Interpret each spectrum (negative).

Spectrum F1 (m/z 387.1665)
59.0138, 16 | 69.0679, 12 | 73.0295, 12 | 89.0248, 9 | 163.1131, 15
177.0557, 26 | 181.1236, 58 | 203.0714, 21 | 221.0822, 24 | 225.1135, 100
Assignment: Ion formula C18H27O9-; adduct and structure open. Estimated probability 0.99. Collision energy 27.5.
Peaks:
  59.0138 = C2H3O2-
  73.0295 = C3H5O2-
  89.0248 = C3H5O3-
  163.1131 = C11H15O-
  177.0557 = C10H9O3-
  181.1236 = C11H17O2-
  203.0714 = C12H11O3-
  221.0822 = C12H13O4-
  225.1135 = C12H17O4-

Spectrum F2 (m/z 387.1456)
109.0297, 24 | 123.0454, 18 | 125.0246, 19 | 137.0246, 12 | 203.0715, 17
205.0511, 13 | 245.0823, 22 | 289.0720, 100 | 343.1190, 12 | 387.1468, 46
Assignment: Likely formula C21H24O7 ([M-H]-, ion C21H23O7-). Estimated probability 0.99. Collision energy 27.5.
Peaks:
  109.0297 = C6H5O2-
  123.0454 = C7H7O2-
  125.0246 = C6H5O3-
  137.0246 = C7H5O3-
  203.0715 = C12H11O3-
  205.0511 = C11H9O4-
  245.0823 = C14H13O4-
  289.0720 = C15H13O6-
  343.1190 = C19H19O6-
  387.1468 = C21H23O7- precursor

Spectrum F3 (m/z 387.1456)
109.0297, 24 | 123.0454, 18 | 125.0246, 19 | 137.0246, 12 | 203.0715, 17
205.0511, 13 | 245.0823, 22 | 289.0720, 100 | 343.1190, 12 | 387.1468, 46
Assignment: Likely formula C21H24O7 ([M-H]-, ion C21H23O7-). Likely class: Flavonoids. Estimated probability 0.99. Collision energy 27.5.
Peaks:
  109.0297 = C6H5O2-
  123.0454 = C7H7O2-
  125.0246 = C6H5O3-
  137.0246 = C7H5O3-
  203.0715 = C12H11O3-
  205.0511 = C11H9O4-
  245.0823 = C14H13O4-
  289.0720 = C15H13O6-
  343.1190 = C19H19O6-
  387.1468 = C21H23O7- precursor

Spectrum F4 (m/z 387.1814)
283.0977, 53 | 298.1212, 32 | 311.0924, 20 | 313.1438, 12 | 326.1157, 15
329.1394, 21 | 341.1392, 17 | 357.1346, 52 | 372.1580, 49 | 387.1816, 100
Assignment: Ion formula C22H27O6-; adduct and structure open. Estimated probability 1.00. Collision energy 27.5.
Peaks:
  283.0977 = C17H15O4-
  298.1212 = C18H18O4-•
  326.1157 = C19H18O5-•
  329.1394 = C19H21O5-
  341.1392 = C20H21O5-
  357.1346 = C20H21O6-
  372.1580 = C21H24O6-•
  387.1816 = C22H27O6- precursor

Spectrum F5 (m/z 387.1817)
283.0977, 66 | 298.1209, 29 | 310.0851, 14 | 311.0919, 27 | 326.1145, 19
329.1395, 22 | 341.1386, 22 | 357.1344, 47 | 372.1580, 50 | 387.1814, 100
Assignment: Ion formula C22H27O6-; adduct and structure open. Estimated probability 1.00. Collision energy 27.5.
Peaks:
  283.0977 = C17H15O4-
  298.1209 = C18H18O4-•
  329.1395 = C19H21O5-
  357.1344 = C20H21O6-
  372.1580 = C21H24O6-•
  387.1814 = C22H27O6- precursor

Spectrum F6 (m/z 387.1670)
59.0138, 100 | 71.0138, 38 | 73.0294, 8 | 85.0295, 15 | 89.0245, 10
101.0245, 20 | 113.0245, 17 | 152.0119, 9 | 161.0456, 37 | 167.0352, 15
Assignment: Likely formula C18H28O9 ([M-H]-, ion C18H27O9-). Likely class: Prenol lipids. Estimated probability 0.96. Collision energy 27.5.
Peaks:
  59.0138 = C2H3O2-
  71.0138 = C3H3O2-
  73.0294 = C3H5O2-
  85.0295 = C4H5O2-
  89.0245 = C3H5O3-
  101.0245 = C4H5O3-
  113.0245 = C5H5O3-
  161.0456 = C6H9O5-
  167.0352 = C8H7O4-
Possible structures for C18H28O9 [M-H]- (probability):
  CC(=O)OCC1OC(OCC=C(C)CCC=C(C)C(=O)O)C(O)C(O)C1O (in silico) (0.19)
  CC(=O)OCC1OC(OCC(C)=CCCC(C)=CC(=O)O)C(O)C(O)C1O (in silico) (0.04)
  other (0.77)

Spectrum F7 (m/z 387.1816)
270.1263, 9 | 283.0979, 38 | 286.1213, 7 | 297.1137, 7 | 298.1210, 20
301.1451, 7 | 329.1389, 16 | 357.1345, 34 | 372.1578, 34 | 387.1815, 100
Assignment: Ion formula C22H27O6-; adduct and structure open. Estimated probability 1.00. Collision energy 27.5.
Peaks:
  270.1263 = C17H18O3-•
  283.0979 = C17H15O4-
  286.1213 = C17H18O4-•
  297.1137 = C18H17O4-
  298.1210 = C18H18O4-•
  301.1451 = C18H21O4-
  357.1345 = C20H21O6-
  372.1578 = C21H24O6-•
  387.1815 = C22H27O6- precursor

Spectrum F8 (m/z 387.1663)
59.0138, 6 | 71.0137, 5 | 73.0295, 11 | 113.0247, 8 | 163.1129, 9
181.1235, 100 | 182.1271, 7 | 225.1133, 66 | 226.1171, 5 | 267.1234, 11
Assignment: Likely formula C18H28O9 ([M-H]-, ion C18H27O9-). Estimated probability 0.75. Collision energy 27.5.
Peaks:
  59.0138 = C2H3O2-
  71.0137 = C3H3O2-
  73.0295 = C3H5O2-
  113.0247 = C5H5O3-
  163.1129 = C11H15O-
  181.1235 = C11H17O2-
  225.1133 = C12H17O4-
  267.1234 = C14H19O5-

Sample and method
Study organism: Schisandra chinensis
MS platform: Q Exactive
Project: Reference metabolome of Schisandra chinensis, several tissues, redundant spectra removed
